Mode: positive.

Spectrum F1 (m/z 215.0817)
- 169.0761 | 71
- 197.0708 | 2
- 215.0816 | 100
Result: Likely formula C12H10N2O2 ([M+H]+, ion C12H11N2O2+). tR 6.0 min. Collision energy 30.
Structure candidates for C12H10N2O2 [M+H]+, most likely first: 4,9-dihydro-3H-pyrido[3,4-b]indole-3-carboxylic acid, O=C(O)C1Cc2c([nH]c3ccccc23)C=N1 (0.16); 2,3-dihydro-1H-perimidine-2-carboxylic acid, O=C(O)C1Nc2cccc3cccc(c23)N1 (0.03); O=C(O)C1=C2N=c3ccccc3=C2CCN1 (in silico) (0.03); not listed (0.78)

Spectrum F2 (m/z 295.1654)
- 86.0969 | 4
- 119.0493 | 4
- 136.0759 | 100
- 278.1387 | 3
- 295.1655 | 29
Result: [M+H]+ of H-Tyr-Leu-OH (C15H22N2O4); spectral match. CC(C)CC(NC(=O)C(N)Cc1ccc(O)cc1)C(=O)O Alternative with the same formula: H-Tyr-Ile-OH (CCC(C)C(NC(=O)C(N)Cc1ccc(O)cc1)C(=O)O). tR 6.0 min. Collision energy 30.

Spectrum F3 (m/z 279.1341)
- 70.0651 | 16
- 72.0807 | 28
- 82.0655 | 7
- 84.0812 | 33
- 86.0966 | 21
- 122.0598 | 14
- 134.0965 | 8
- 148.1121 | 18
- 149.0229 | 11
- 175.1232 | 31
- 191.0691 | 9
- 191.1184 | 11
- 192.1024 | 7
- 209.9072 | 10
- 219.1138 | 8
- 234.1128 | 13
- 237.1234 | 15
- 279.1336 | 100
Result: Tentative composition C14H19N2O4+. tR 6.0 min. Collision energy 30.

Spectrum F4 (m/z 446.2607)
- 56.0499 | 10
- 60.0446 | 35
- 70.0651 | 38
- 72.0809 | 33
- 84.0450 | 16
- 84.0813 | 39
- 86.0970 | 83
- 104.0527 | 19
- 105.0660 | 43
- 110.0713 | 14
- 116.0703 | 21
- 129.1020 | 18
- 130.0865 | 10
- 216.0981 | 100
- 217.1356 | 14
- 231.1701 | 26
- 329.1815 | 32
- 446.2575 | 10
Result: Likely formula C19H35N5O7 ([M+H]+, ion C19H36N5O7+). tR 6.0 min. Collision energy 30.
Structure candidates for C19H35N5O7 [M+H]+, most likely first: CC(C)CC(NC(=O)C(CCC(N)=O)NC(=O)C(N)CO)C(=O)NC(C(=O)O)C(C)C (in silico) (0.10); not listed (0.90)

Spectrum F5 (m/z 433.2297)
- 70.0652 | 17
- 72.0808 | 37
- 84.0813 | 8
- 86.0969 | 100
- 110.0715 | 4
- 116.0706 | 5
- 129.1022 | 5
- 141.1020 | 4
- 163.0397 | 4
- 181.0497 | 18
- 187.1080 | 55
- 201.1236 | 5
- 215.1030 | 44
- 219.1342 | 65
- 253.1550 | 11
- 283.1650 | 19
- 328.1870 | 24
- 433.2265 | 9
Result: Likely formula C18H32N4O8 ([M+H]+, ion C18H33N4O8+). tR 6.1 min. Collision energy 30.
Structure candidates for C18H32N4O8 [M+H]+, most likely first: CCC(C)C(NC(=O)C(NC(=O)C(N)CC(=O)O)C(C)C)C(=O)NC(CO)C(=O)O (in silico) (0.06); CC(C)CC(NC(=O)C(NC(=O)C(N)CC(=O)O)C(C)C)C(=O)NC(CO)C(=O)O (in silico) (0.04); not listed (0.90)

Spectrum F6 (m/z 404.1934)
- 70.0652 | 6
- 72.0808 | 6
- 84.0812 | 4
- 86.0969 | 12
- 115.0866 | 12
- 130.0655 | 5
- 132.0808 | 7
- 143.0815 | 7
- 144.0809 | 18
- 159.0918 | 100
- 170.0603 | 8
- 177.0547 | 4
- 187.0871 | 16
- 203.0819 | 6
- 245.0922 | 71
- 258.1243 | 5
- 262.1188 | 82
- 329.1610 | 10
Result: Likely formula C19H25N5O5 ([M+H]+, ion C19H26N5O5+). tR 6.1 min. Collision energy 30.
Structure candidates for C19H25N5O5 [M+H]+, most likely first: CC(N)C(=O)NC(C)C(=O)NC(Cc1c[nH]c2ccccc12)C(=O)NCC(=O)O (in silico) (0.22); not listed (0.78)

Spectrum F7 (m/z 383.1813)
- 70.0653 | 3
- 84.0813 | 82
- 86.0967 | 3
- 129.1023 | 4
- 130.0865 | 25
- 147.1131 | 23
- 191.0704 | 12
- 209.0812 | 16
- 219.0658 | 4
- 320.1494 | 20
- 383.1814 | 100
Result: Likely formula C18H26N2O7 ([M+H]+, ion C18H27N2O7+). tR 6.1 min. Collision energy 30.

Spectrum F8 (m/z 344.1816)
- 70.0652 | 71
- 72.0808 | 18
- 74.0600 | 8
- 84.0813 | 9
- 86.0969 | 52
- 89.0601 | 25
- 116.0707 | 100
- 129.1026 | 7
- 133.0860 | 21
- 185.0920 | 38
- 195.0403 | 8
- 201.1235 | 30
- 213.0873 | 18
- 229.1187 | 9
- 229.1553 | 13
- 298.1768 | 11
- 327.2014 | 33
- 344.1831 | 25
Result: Likely formula C15H25N3O6 ([M+H]+, ion C15H26N3O6+). tR 6.1 min. Collision energy 30.

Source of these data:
Mass spectrometer: Thermo Q Exactive Orbitrap
Preparation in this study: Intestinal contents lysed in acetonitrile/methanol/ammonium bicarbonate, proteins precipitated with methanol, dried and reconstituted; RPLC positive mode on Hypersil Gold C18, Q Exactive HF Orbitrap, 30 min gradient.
Run type: pooled QC
Sample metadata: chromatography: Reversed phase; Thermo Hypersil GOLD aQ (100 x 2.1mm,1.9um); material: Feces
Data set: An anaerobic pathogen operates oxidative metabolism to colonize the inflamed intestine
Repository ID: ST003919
